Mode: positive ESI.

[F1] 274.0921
274.092/5.6 precursor
257.085/3.1
256.082/25.3 C11H14NO6+ loss of H2O
239.074/8.6
238.071/67.0 C11H12NO5+ loss of 2 H2O
226.071/13.0 C10H12NO5+ loss of CH4O2
210.076/3.7
208.061/5.5 C10H10NO4+ loss of CH6O3
193.069/2.5
192.066/20.9 C10H10NO3+ loss of CH6O4
187.108/3.4
175.119/3.6
164.071/10.8 C9H10NO2+ loss of C2H6O5
159.113/5.0
157.097/3.0
154.050/9.3 C7H8NO3+ loss of C4H8O4
142.050/22.6 C6H8NO3+ loss of C5H8O4
138.055/2.6
131.053/5.7
130.087/4.6 C6H12NO2+ loss of C5H4O5
130.050/100.0 C5H8NO3+ loss of C6H8O4
129.102/7.4
127.039/7.6 C6H7O3+ loss of C5H9NO4
126.055/2.8
125.071/4.0
116.071/3.3
114.055/12.0 C5H8NO2+ loss of C6H8O5
109.029/14.7 C6H5O2+ loss of C5H11NO5
98.032/4.0
97.028/63.5 C5H5O2+ loss of C6H11NO5
86.097/5.5 C5H12N+ loss of C6H4O7
84.081/12.0 C5H10N+ loss of C6H6O7
84.045/23.2 C4H6NO+ loss of C7H10O6
81.034/4.1 C5H5O+ loss of C6H11NO6
72.081/6.6 C4H10N+
70.065/10.6 C4H8N+
-> The ion is C11H16NO7+. Class: Carboxylic acids and derivatives. Observed at 0.3 min.
Structure candidates for C11H17NO8 [M+H-H2O]+, most likely first: N-Fructosyl pyroglutamate, O=C(O)C1CCC(=O)N1CC1(O)OC(CO)C(O)C1O: 12%; O=C(O)C1CCC(=O)N1CC1(O)OCC(O)C(O)C1O: 7%; O=C(CN1C(=O)CCC1C(=O)O)C(O)C(O)C(O)CO: 4%; something else: 77%

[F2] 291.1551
291.156/35.0 precursor
273.145/9.7 C12H21N2O5+ loss of H2O
255.134/4.8 C12H19N2O4+ loss of 2 H2O
245.150/7.0 C11H21N2O4+ loss of CH2O2
238.071/8.8
237.123/4.3 C12H17N2O3+ loss of 3 H2O
237.087/4.6
229.155/9.1 C11H21N2O3+ loss of CH2O3
228.123/10.4 C11H18NO4+ loss of CH5NO2
210.113/5.5 C11H16NO3+ loss of CH7NO3
209.129/8.6 C11H17N2O2+ loss of CH6O4
191.118/4.1 C11H15N2O+ loss of CH8O5
173.129/13.8 C8H17N2O2+ loss of C4H6O4
173.092/6.8 C7H13N2O3+ loss of C5H10O3
166.123/11.4 C10H16NO+ loss of C2H7NO5
160.097/38.5 C7H14NO3+ loss of C5H9NO3
156.077/11.2
147.113/11.1 C6H15N2O2+ loss of C6H8O4
143.118/8.4 C7H15N2O+ loss of C5H8O5
142.050/5.2 C6H8NO3+ loss of C6H15NO3
137.060/5.4 C8H9O2+ loss of C4H14N2O4
132.102/9.6 C6H14NO2+ loss of C6H9NO4
130.087/29.7 C6H12NO2+ loss of C6H11NO4
130.050/15.1 C5H8NO3+ loss of C7H15NO3
129.103/17.0 C6H13N2O+ loss of C6H10O5
127.087/5.5 C6H11N2O+ loss of C6H12O5
127.039/3.8
110.071/8.7
97.029/4.4 C5H5O2+ loss of C7H18N2O4
86.097/20.6 C5H12N+
85.084/4.9
84.081/100.0 C5H10N+
84.045/7.3 C4H6NO+
74.060/3.5
72.081/17.2 C4H10N+
70.065/11.5 C4H8N+
-> Likely formula C12H22N2O6 ([M+H]+, ion C12H23N2O6+). Class: Carboxylic acids and derivatives. Observed at 0.3 min.
Structure candidates for C12H22N2O6 [M+H]+, most likely first: CC(O)(CC(=O)O)CC(=O)NC(CCCCN)C(=O)O: 17%; CC(O)(CC(=O)O)CC(=O)NCCCCC(N)C(=O)O (in silico): 6%; something else: 77%

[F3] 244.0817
244.082/6.5 precursor
229.119/6.1
228.134/13.3
227.103/11.2
227.075/4.5
226.119/11.0
226.071/41.5 C10H12NO5+ loss of H2O
208.061/5.5 C10H10NO4+ loss of 2 H2O
200.129/5.7
199.145/10.3
198.124/7.9
183.113/10.9
181.134/5.9
180.066/30.6 C9H10NO3+ loss of CH2O2 + H2O
162.055/7.9 C9H8NO2+ loss of CH6O4
152.071/9.5 C8H10NO2+ loss of C2H4O4
147.113/6.5
142.050/6.3 C6H8NO3+ loss of C4H6O3
131.054/5.6
130.087/8.2 C6H12NO2+ loss of C4H2O4
130.050/100.0 C5H8NO3+ loss of C5H6O3
129.103/16.7
128.071/4.9 C6H10NO2+ loss of C4H4O4
118.086/4.2
116.071/23.8 C5H10NO2+ loss of C5H4O4
114.092/15.0 C6H12NO+ loss of C4H2O5
114.055/6.6 C5H8NO2+ loss of C5H6O4
113.035/3.8
100.076/24.4 C5H10NO+ loss of C5H4O5
97.029/58.0 C5H5O2+ loss of C5H9NO4
86.097/22.6
84.081/38.3 C5H10N+ loss of C5H4O6
84.045/36.6 C4H6NO+ loss of C6H8O5
83.061/4.8
72.081/24.9 C4H10N+ loss of C6H4O6
70.065/27.8 C4H8N+ loss of C6H6O6
-> Likely formula C10H13NO6 ([M+H]+, ion C10H14NO6+). Class: Carboxylic acids and derivatives. Observed at 0.3 min.
Structure candidates for C10H13NO6 [M+H]+, most likely first: CC(=O)C=CC(=O)NC(CCC(=O)O)C(=O)O (in silico): 14%; CC(C=O)=CC(=O)NC(CCC(=O)O)C(=O)O (in silico): 3%; something else: 83%

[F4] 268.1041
268.104/10.0 precursor
251.150/1.5
249.135/1.4
240.154/2.5
239.150/9.5
238.139/2.6
237.135/10.4
223.155/1.2
210.144/1.6
209.140/6.5
197.056/1.9
192.114/1.0
156.077/2.1
153.060/1.0
152.057/14.6 C5H6N5O+ loss of C5H8O3
150.055/2.2
146.044/2.4
139.098/4.3 C6H11N4+ loss of C4H3NO4
138.049/1.6
137.046/53.1 C5H5N4O+ loss of C5H9NO3
136.062/100.0 C5H6N5+ loss of C5H8O4
132.102/3.1
130.087/1.9
126.092/1.1
124.087/5.4 C6H10N3+ loss of C4H4N2O4
123.079/5.6
123.075/5.5
122.071/34.6 C6H8N3+ loss of C4H6N2O4
118.086/1.5
110.071/12.9 C5H8N3+ loss of C5H6N2O4
86.097/3.6
84.081/6.0 C5H10N+ loss of C5H4N4O4
81.045/6.6 C4H5N2+ loss of C6H9N3O4
70.065/2.1
-> Likely formula C10H13N5O4 ([M+H]+, ion C10H14N5O4+). Observed at 0.4 min.

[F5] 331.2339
331.234/33.1 precursor
304.179/6.9
303.177/20.0
285.166/6.4
242.186/4.2 C12H24N3O2+ loss of C3H7NO2
218.150/4.0
218.088/8.3
201.124/3.7
200.140/6.9 C9H18N3O2+ loss of C6H13NO2
200.077/7.3
197.165/3.8
183.113/4.1 C9H15N2O2+ loss of C6H16N2O2
182.082/9.1 C9H12NO3+ loss of C6H19N3O
173.129/9.6 C8H17N2O2+ loss of C7H14N2O2
171.149/4.3 C9H19N2O+ loss of C6H12N2O3
165.055/7.9 C9H9O3+ loss of C6H22N4O
157.134/9.4 C8H17N2O+ loss of C7H14N2O3
155.118/5.1 C8H15N2O+ loss of C7H16N2O3
147.113/7.6 C6H15N2O2+ loss of C9H16N2O2
147.077/18.8 C5H11N2O3+ loss of C10H20N2O
136.076/6.1 C8H10NO+ loss of C7H21N3O3
136.062/11.2
133.061/4.3 C4H9N2O3+ loss of C11H22N2O
132.102/15.1 C6H14NO2+ loss of C9H17N3O2
130.106/5.8
130.087/9.0 C6H12NO2+
130.050/11.5 C5H8NO3+
129.103/98.9 C6H13N2O+
116.071/7.9 C5H10NO2+
101.108/6.8 C5H13N2+
86.097/35.2 C5H12N+
85.084/5.3
84.081/100.0 C5H10N+
84.045/5.0 C4H6NO+
72.081/12.1 C4H10N+
70.065/11.8 C4H8N+
-> Likely formula C15H30N4O4 ([M+H]+, ion C15H31N4O4+). Observed at 0.4 min.
Structure candidates for C15H30N4O4 [M+H]+, most likely first: Lys-Ala-Ile, CCC(C)C(NC(=O)C(C)NC(=O)C(N)CCCCN)C(=O)O: 19%; Lys-Ala-Leu, CC(C)CC(NC(=O)C(C)NC(=O)C(N)CCCCN)C(=O)O: 4%; something else: 77%

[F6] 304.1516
241.119/8.7 C11H17N2O4+ loss of CH5NO2
215.103/7.3 C9H15N2O4+ loss of C3H7NO2
201.124/17.3 C9H17N2O3+ loss of C3H5NO3
190.013/13.0
189.087/8.3 C7H13N2O4+ loss of C5H9NO2
187.108/32.7 C8H15N2O3+ loss of C4H7NO3
186.124/9.8 C8H16N3O2+ loss of C4H6O4
174.076/38.5 C7H12NO4+ loss of C5H10N2O2
173.129/58.0 C8H17N2O2+ loss of C4H5NO4
169.097/8.5 C8H13N2O2+ loss of C4H9NO4
159.113/33.4 C7H15N2O2+ loss of C5H7NO4
157.097/10.2 C7H13N2O2+ loss of C5H9NO4
156.077/10.5 C6H10N3O2+ loss of C6H12O4
156.066/26.4 C7H10NO3+ loss of C5H12N2O3
148.061/17.3 C5H10NO4+ loss of C7H12N2O2
144.102/7.0 C7H14NO2+ loss of C5H8N2O4
143.118/20.4 C7H15N2O+ loss of C5H7NO5
143.082/9.2 C6H11N2O2+ loss of C6H11NO4
133.061/14.9 C4H9N2O3+ loss of C8H13NO3
132.102/46.7 C6H14NO2+ loss of C6H8N2O4
130.087/18.1 C6H12NO2+ loss of C6H10N2O4
130.050/11.1 C5H8NO3+ loss of C7H14N2O3
129.103/51.0 C6H13N2O+ loss of C6H9NO5
128.071/11.3 C6H10NO2+ loss of C6H12N2O4
118.087/7.8 C5H12NO2+ loss of C7H10N2O4
116.071/21.3 C5H10NO2+ loss of C7H12N2O4
114.055/7.8 C5H8NO2+ loss of C7H14N2O4
110.071/17.3 C5H8N3+ loss of C7H14O6
87.055/13.7 C3H7N2O+
86.097/100.0 C5H12N+
84.081/53.3 C5H10N+
84.045/13.4 C4H6NO+
74.060/7.8 C3H8NO+
72.081/81.1 C4H10N+
70.065/37.2 C4H8N+
60.045/10.2 C2H6NO+
-> Likely formula C12H21N3O6 ([M+H]+, ion C12H22N3O6+). Observed at 0.4 min.

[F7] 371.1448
353.134/7.6 C16H21N2O7+ loss of H2O
336.127/3.1
335.124/14.2 C16H19N2O6+ loss of 2 H2O
323.124/5.5 C15H19N2O6+ loss of CH4O2
242.102/4.4 C11H16NO5+ loss of C5H7NO3
239.103/6.4 C11H15N2O4+ loss of C5H8O4
228.106/11.6
227.103/100.0 C10H15N2O4+ loss of C6H8O4
220.061/6.3 C11H10NO4+ loss of C5H13NO4
209.092/8.3 C10H13N2O3+ loss of C6H10O5
193.070/5.3
192.066/40.4 C10H10NO3+ loss of C6H13NO5
189.087/3.8
187.108/3.6
182.081/2.7
181.097/5.5 C9H13N2O2+ loss of C7H10O6
164.071/8.4 C9H10NO2+
162.055/3.2
161.092/4.2 C6H13N2O3+
147.113/3.9
143.082/3.8
136.076/3.5
130.087/3.7
129.102/3.6
128.071/16.0 C6H10NO2+
127.039/4.7 C6H7O3+
120.081/2.6
117.074/3.3
116.071/53.2 C5H10NO2+
98.060/2.8
97.028/21.9 C5H5O2+
86.097/7.5 C5H12N+
84.081/8.3 C5H10N+
84.044/8.6 C4H6NO+
72.081/2.3
70.065/20.7 C4H8N+
-> The ion is C16H23N2O8+. Class: Carboxylic acids and derivatives. Observed at 0.5 min.

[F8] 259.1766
259.177/100.0 precursor
243.134/41.6
242.150/40.6 C11H20N3O3+ loss of NH3
241.166/2.9
225.124/4.0
216.077/5.7
213.160/3.3
200.129/20.4 C10H18NO3+ loss of CH5N3
199.145/8.7 C10H19N2O2+ loss of CH4N2O
197.129/63.0 C10H17N2O2+ loss of CH6N2O
196.145/3.9 C10H18N3O+ loss of CH5NO2
175.119/31.2 C6H15N4O2+ loss of C5H8O
160.087/8.4 C9H10N3+ loss of C2H13NO3
158.092/40.2 C6H12N3O2+ loss of C5H11NO
143.118/8.4 C7H15N2O+ loss of C4H8N2O2
141.066/4.0 C6H9N2O2+ loss of C5H14N2O
132.102/61.3 C6H14NO2+ loss of C5H9N3O
130.098/3.6 C5H12N3O+ loss of C6H11NO2
130.087/4.8 C6H12NO2+ loss of C5H11N3O
129.103/4.6 C6H13N2O+ loss of C5H10N2O2
129.066/16.8 C5H9N2O2+ loss of C6H14N2O
116.071/13.8 C5H10NO2+ loss of C6H13N3O
115.087/10.9 C5H11N2O+ loss of C6H12N2O2
114.103/6.0 C5H12N3+ loss of C6H11NO3
113.071/5.1 C5H9N2O+ loss of C6H14N2O2
112.087/8.3 C5H10N3+ loss of C6H13NO3
102.055/9.0 C4H8NO2+ loss of C7H15N3O
101.071/15.1 C4H9N2O+ loss of C7H14N2O2
86.097/81.5 C5H12N+ loss of C6H11N3O3
84.081/13.5 C5H10N+ loss of C6H13N3O3
84.045/40.4 C4H6NO+ loss of C7H17N3O2
83.061/9.2 C4H7N2+ loss of C7H16N2O3
72.081/9.7 C4H10N+ loss of C7H13N3O3
70.065/19.3 C4H8N+ loss of C7H15N3O3
60.056/5.7
57.070/5.5 C4H9+
-> Likely formula C11H22N4O3 ([M+H]+, ion C11H23N4O3+). Observed at 0.6 min.

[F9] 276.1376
276.138/82.3 precursor
259.111/29.2 C11H19N2O3S+ loss of NH3
257.150/12.0
229.156/3.8
189.124/22.8 C8H17N2O3+ loss of C3H5NS
186.113/3.8
148.113/6.3 C10H14N+ loss of CH8N2O3S
148.097/6.1 C6H14NO3+ loss of C5H8N2S
147.077/7.0 C5H11N2O3+ loss of C6H11NS
145.061/26.0 C5H9N2O3+ loss of C6H13NS
143.118/22.6 C7H15N2O+ loss of C4H7NO2S
143.058/4.2
136.076/7.2 C8H10NO+ loss of C3H12N2O2S
132.102/53.4 C6H14NO2+ loss of C5H8N2OS
132.056/8.8
131.053/96.7 C6H11OS+ loss of C5H11N3O2
130.087/15.6 C6H12NO2+ loss of C5H10N2OS
130.050/72.6 C5H8NO3+ loss of C6H14N2S
129.103/12.6 C6H13N2O+ loss of C5H9NO2S
120.081/10.7 C8H10N+ loss of C3H12N2O3S
117.066/25.0 C4H9N2O2+ loss of C7H13NOS
110.071/7.5 C5H8N3+ loss of C6H14O3S
103.058/12.3 C5H11S+ loss of C6H11N3O3
102.055/4.2 C4H8NO2+ loss of C7H14N2OS
101.071/5.8 C4H9N2O+ loss of C7H13NO2S
99.055/4.7 C4H7N2O+ loss of C7H15NO2S
87.100/6.3
87.026/3.9
86.097/100.0 C5H12N+ loss of C6H10N2O3S
84.081/30.2 C5H10N+ loss of C6H12N2O3S
84.045/30.4 C4H6NO+ loss of C7H16N2O2S
74.060/8.9 C3H8NO+
72.081/11.2 C4H10N+
70.065/10.7 C4H8N+
60.045/26.5 C2H6NO+
56.050/4.6 C3H6N+
-> Best ion formula, uncertain: C11H22N3O3S+. Observed at 0.6 min.

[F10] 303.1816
303.182/53.7 precursor
286.155/6.4 C16H20N3O2+ loss of NH3
259.164/6.0
258.160/22.2 C15H20N3O+ loss of CH3NO
247.129/3.8
240.134/4.9
213.160/6.2
201.124/4.3
187.145/5.9 C9H19N2O2+ loss of C7H4N2
186.168/4.3
185.165/25.7
173.056/13.7
155.082/4.8 C7H11N2O2+ loss of C9H12N2
145.061/15.3
143.118/4.4 C7H15N2O+ loss of C9H8N2O
142.087/5.7 C7H12NO2+ loss of C9H11N3
132.102/36.5 C6H14NO2+ loss of C10H9N3
131.090/3.6
131.069/8.0
130.087/46.3 C6H12NO2+ loss of C10H11N3
130.065/71.4 C9H8N+ loss of C7H15N3O2
128.071/4.8 C6H10NO2+ loss of C10H13N3
127.087/7.7 C6H11N2O+ loss of C10H12N2O
127.050/37.8 C5H7N2O2+ loss of C11H16N2
120.081/5.1 C8H10N+ loss of C8H13N3O2
116.071/3.5
101.071/11.5 C4H9N2O+
98.096/5.8 C6H12N+
88.039/4.2 C3H6NO2+
87.100/4.9
86.097/100.0 C5H12N+
84.081/61.4 C5H10N+
84.045/3.8
72.081/24.3 C4H10N+
70.065/15.6 C4H8N+
56.050/3.8
-> Best ion formula, uncertain: C16H23N4O2+. Observed at 0.7 min.

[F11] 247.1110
247.110/27.2 precursor
230.048/12.9
224.927/12.5
201.124/22.0 C9H17N2O3+ loss of CH2S
201.103/13.1
199.108/6.1 C9H15N2O3+ loss of CH4S
189.124/5.3 C8H17N2O3+ loss of C2H2S
184.097/6.2 C9H14NO3+ loss of CH5NS
184.043/10.2 C8H10NO2S+ loss of C2H9NO
166.087/6.0 C9H12NO2+ loss of CH7NOS
158.060/7.0
144.081/16.3 C10H10N+ loss of H9NO3S
143.118/5.4 C7H15N2O+ loss of C3H4O2S
141.103/5.5 C7H13N2O+ loss of C3H6O2S
133.106/7.4
132.102/43.2 C6H14NO2+ loss of C4H5NOS
130.087/14.8 C6H12NO2+ loss of C4H7NOS
129.103/5.7 C6H13N2O+ loss of C4H6O2S
117.074/5.1
116.071/100.0 C5H10NO2+ loss of C5H9NOS
115.050/10.2 C4H7N2O2+ loss of C6H12OS
112.087/14.1
104.053/73.6 C4H10NS+ loss of C6H9NO3
102.055/4.6 C4H8NO2+ loss of C6H11NOS
88.039/8.3 C3H6NO2+ loss of C7H13NOS
87.100/6.5
87.056/17.0 C3H7N2O+ loss of C7H12O2S
86.097/86.5 C5H12N+ loss of C5H7NO3S
84.081/16.4 C5H10N+ loss of C5H9NO3S
84.045/6.8 C4H6NO+ loss of C6H13NO2S
74.060/5.6 C3H8NO+ loss of C7H11NO2S
72.081/15.0 C4H10N+ loss of C6H9NO3S
71.069/4.9
70.065/96.4 C4H8N+ loss of C6H11NO3S
61.011/7.2 C2H5S+ loss of C8H14N2O3
56.050/36.6 C3H6N+ loss of C7H13NO3S
-> The ion is C10H19N2O3S+. Observed at 0.7 min.

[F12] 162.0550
162.055/100.0 precursor
146.060/0.5
145.048/1.5
144.045/14.5 C9H6NO+ loss of H2O
139.983/4.9
134.060/3.1 C8H8NO+ loss of CO
116.966/1.4
116.050/1.9 C8H6N+ loss of CH2O2
106.065/0.5
85.029/0.7 C4H5O2+ loss of C5H3N
84.960/3.0
80.945/0.8
-> The ion is C9H8NO2+. Possibly formed in the source. Observed at 0.8 min.

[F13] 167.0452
167.045/100.0 precursor
150.055/3.0
143.997/1.4
141.038/6.4
140.071/1.4
140.035/91.8 C6H6NO3+ loss of HCN
128.020/1.0
125.986/1.0
122.024/1.7
121.084/3.4
121.040/1.6
120.981/1.5
120.081/21.6
112.040/3.1
104.013/2.2
102.970/4.5
94.029/1.7
89.060/1.1
84.960/27.3
69.070/1.0
-> Likely formula C7H6N2O3 ([M+H]+, ion C7H7N2O3+). Class: Pyridines and derivatives. Observed at 0.8 min.
Structure candidates for C7H6N2O3 [M+H]+, most likely first: 6-carbamoylpyridine-2-carboxylic acid, NC(=O)c1cccc(C(=O)O)n1: 12%; 2-carbamoylpyridine-4-carboxylic acid, NC(=O)c1cc(C(=O)O)ccn1: 8%; something else: 80%

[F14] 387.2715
387.272/100.0 precursor
370.246/9.8 C17H32N5O4+ loss of NH3
288.203/19.3 C12H26N5O3+ loss of C5H9NO
274.188/11.5 C11H24N5O3+ loss of C6H11NO
271.176/10.7 C12H23N4O3+ loss of C5H12N2O
257.161/7.7 C11H21N4O3+ loss of C6H14N2O
252.025/6.4
231.171/8.1 C11H23N2O3+ loss of C6H12N4O
225.171/15.4 C11H21N4O+ loss of C6H14N2O3
215.139/7.8 C10H19N2O3+ loss of C7H16N4O
211.156/11.7 C10H19N4O+ loss of C7H16N2O3
203.103/12.7
187.109/4.9
185.165/5.6 C10H21N2O+
183.150/9.9 C10H19N2O+
173.092/16.0 C7H13N2O3+
169.134/12.1 C9H17N2O+
157.109/10.7 C6H13N4O+
156.077/24.2 C6H10N3O2+
140.082/10.7 C6H10N3O+
130.087/7.2 C6H12NO2+
129.103/7.7 C6H13N2O+
129.066/5.8 C5H9N2O2+
116.071/8.9 C5H10NO2+
112.087/14.7 C5H10N3+
110.072/10.2 C5H8N3+
102.055/4.3 C4H8NO2+
91.888/4.7
86.097/51.7 C5H12N+
84.081/15.3 C5H10N+
84.045/8.7 C4H6NO+
72.081/19.9 C4H10N+
71.069/4.5
71.049/5.5 C4H7O+
70.065/88.9 C4H8N+
60.056/13.3
-> Likely formula C17H34N6O4 ([M+H]+, ion C17H35N6O4+). Class: Polypeptides. Observed at 0.8 min.

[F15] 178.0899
178.090/7.9 precursor
162.067/1.8
161.063/25.7 C7H13O2S+ loss of NH3
150.951/2.4
134.097/1.5
134.060/1.6
133.032/1.8 C5H9O2S+ loss of C2H7N
132.970/1.5
132.081/1.0
131.975/4.0
130.087/6.6 C6H12NO2+ loss of CH4S
130.050/1.8
120.081/3.9
115.980/1.1
106.049/1.6
105.056/3.1
104.053/100.0 C4H10NS+ (piece *C(N)CCSC)
102.055/8.1 C4H8NO2+ (piece *C(N)C(=O)OCC)
90.948/1.1
88.022/2.1
87.026/4.9 C4H7S+ loss of C3H9NO2
84.081/1.1
84.044/2.1
74.060/2.1
73.029/2.1
61.011/22.0 C2H5S+ loss of C5H11NO2
57.053/2.1
56.050/60.5 C3H6N+ loss of C4H10O2S
-> Neutral formula C7H15NO2S ([M+H]+); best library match Methionine ethyl ester, SMILES CCOC(=O)C(N)CCSC. (Organic acids and derivatives > Carboxylic acids and derivatives). Observed at 0.9 min.

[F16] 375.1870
294.145/9.2 C14H20N3O4+ loss of CH7NO3
281.114/7.3 C13H17N2O5+ loss of C2H10N2O2
245.077/18.1 C9H13N2O6+ loss of C6H14N2O
244.093/32.3 C9H14N3O5+ loss of C6H13NO2
243.134/10.7 C11H19N2O4+ loss of C4H8N2O3
227.086/7.8
227.066/10.4 C9H11N2O5+ loss of C6H16N2O2
226.082/21.5 C9H12N3O4+ loss of C6H15NO3
217.082/25.8 C8H13N2O5+ loss of C7H14N2O2
216.098/30.3 C8H14N3O4+ loss of C7H13NO3
209.056/10.2
199.072/18.3 C8H11N2O4+ loss of C7H16N2O3
196.061/6.9 C9H10NO4+ loss of C6H17N3O3
189.124/7.0 C8H17N2O3+ loss of C7H10N2O4
185.056/10.5 C7H9N2O4+ loss of C8H18N2O3
181.061/25.4 C8H9N2O3+ loss of C7H18N2O4
169.061/9.9 C7H9N2O3+
157.061/7.9 C6H9N2O3+
147.077/7.5 C5H11N2O3+
133.061/7.3 C4H9N2O3+
132.102/44.9 C6H14NO2+
130.087/12.7 C6H12NO2+
129.103/11.1 C6H13N2O+
116.071/8.6 C5H10NO2+
115.050/7.9 C4H7N2O2+
102.055/32.1 C4H8NO2+
100.076/8.4 C5H10NO+
90.977/7.2
88.039/10.1 C3H6NO2+
87.100/10.5
87.055/21.8 C3H7N2O+
86.097/100.0 C5H12N+
84.081/20.8 C5H10N+
84.044/27.0 C4H6NO+
72.081/9.0 C4H10N+
70.065/24.4 C4H8N+
-> Likely formula C15H26N4O7 ([M+H]+, ion C15H27N4O7+). Observed at 0.9 min.
Structure candidates for C15H26N4O7 [M+H]+, most likely first: Asn-Glu-Ile, CCC(C)C(NC(=O)C(CCC(=O)O)NC(=O)C(N)CC(N)=O)C(=O)O: 9%; Asn-Glu-Leu, CC(C)CC(NC(=O)C(CCC(=O)O)NC(=O)C(N)CC(N)=O)C(=O)O: 6%; something else: 85%

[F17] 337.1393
337.139/20.7 precursor
320.113/26.1 C16H18NO6+ loss of NH3
302.103/15.3 C16H16NO5+ loss of H2O + NH3
301.119/11.3 C16H17N2O4+ loss of 2 H2O
284.092/11.5 C16H14NO4+ loss of 2 H2O + NH3
271.108/7.8 C15H15N2O3+ loss of CH6O3
254.081/11.7 C15H12NO3+ loss of CH9NO3
248.112/8.8
247.108/26.1 C13H15N2O3+ loss of C3H6O3
246.113/12.6 C14H16NO3+ loss of C2H5NO3
231.085/9.0
230.081/76.1 C13H12NO3+ loss of C3H9NO3
229.097/35.0 C13H13N2O2+ loss of C3H8O4
228.102/7.6 C14H14NO2+ loss of C2H7NO4
225.085/6.8
212.071/9.2 C13H10NO2+ loss of C3H11NO4
205.098/38.2 C11H13N2O2+ loss of C5H8O4
202.087/22.5 C12H12NO2+ loss of C4H9NO4
189.074/18.0
188.071/100.0 C11H10NO2+ loss of C5H11NO4
184.076/16.3 C12H10NO+ loss of C4H11NO5
182.061/10.5 C12H8NO+ loss of C4H13NO5
170.060/12.4 C11H8NO+ loss of C5H13NO5
159.113/10.8 C7H15N2O2+ loss of C9H6O4
156.081/15.4 C11H10N+ loss of C5H11NO6
146.060/15.9 C9H8NO+ loss of C7H13NO5
144.081/32.1 C10H10N+ loss of C6H11NO6
130.087/10.1 C6H12NO2+
130.066/15.2 C9H8N+
129.103/7.8 C6H13N2O+
120.081/18.1 C8H10N+
86.097/10.6 C5H12N+
84.081/21.2 C5H10N+
72.081/8.3 C4H10N+
70.065/8.1 C4H8N+
60.056/10.6
-> Likely formula C16H20N2O6 ([M+H]+, ion C16H21N2O6+). Observed at 1.0 min.
Structure candidates for C16H20N2O6 [M+H]+, most likely first: NC(Cc1cn(C2OC(CO)C(O)C2O)c2ccccc12)C(=O)O (in silico): 5%; NC(Cc1c(C2OCC(O)C(O)C2O)[nH]c2ccccc12)C(=O)O: 4%; NC(Cc1c(C2OC(CO)C(O)C2O)[nH]c2ccccc12)C(=O)O (in silico): 3%; NC(Cc1cn(C2OCC(O)C(O)C2O)c2ccccc12)C(=O)O: 3%; something else: 85%

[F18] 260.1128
260.113/9.2 precursor
242.102/17.3 C11H16NO5+ loss of H2O
225.095/10.0
224.092/58.4 C11H14NO4+ loss of 2 H2O
218.084/20.5
215.139/7.4
214.108/8.4 C10H16NO4+ loss of CH2O2
198.113/10.1 C10H16NO3+ loss of CH2O3
197.129/13.5
189.124/15.9
173.092/12.4
162.076/18.3 C6H12NO4+ loss of C5H6O2
147.113/11.5
143.118/7.4
136.076/27.9 C8H10NO+ loss of C3H8O5
132.102/58.0 C6H14NO2+ loss of C5H4O4
130.087/17.1 C6H12NO2+ loss of C5H6O4
130.050/16.8 C5H8NO3+ loss of C6H10O3
129.102/25.8
128.072/9.2 C6H10NO2+ loss of C5H8O4
127.087/12.4
127.039/8.1 C6H7O3+ loss of C5H11NO3
120.081/35.9 C8H10N+ loss of C3H8O6
116.071/51.3 C5H10NO2+ loss of C6H8O4
109.029/36.6 C6H5O2+ loss of C5H13NO4
101.071/9.5
100.076/8.9 C5H10NO+ loss of C6H8O5
97.029/7.1 C5H5O2+ loss of C6H13NO4
88.039/7.2 C3H6NO2+ loss of C8H12O4
86.097/100.0 C5H12N+ loss of C6H6O6
84.081/45.5 C5H10N+ loss of C6H8O6
84.045/22.1 C4H6NO+ loss of C7H12O5
74.060/14.4 C3H8NO+ loss of C8H10O5
72.081/71.7 C4H10N+ loss of C7H8O6
71.049/6.8 C4H7O+ loss of C7H11NO5
70.065/36.3 C4H8N+ loss of C7H10O6
-> Likely formula C11H17NO6 ([M+H]+, ion C11H18NO6+). Class: Carboxylic acids and derivatives. Observed at 1.0 min.
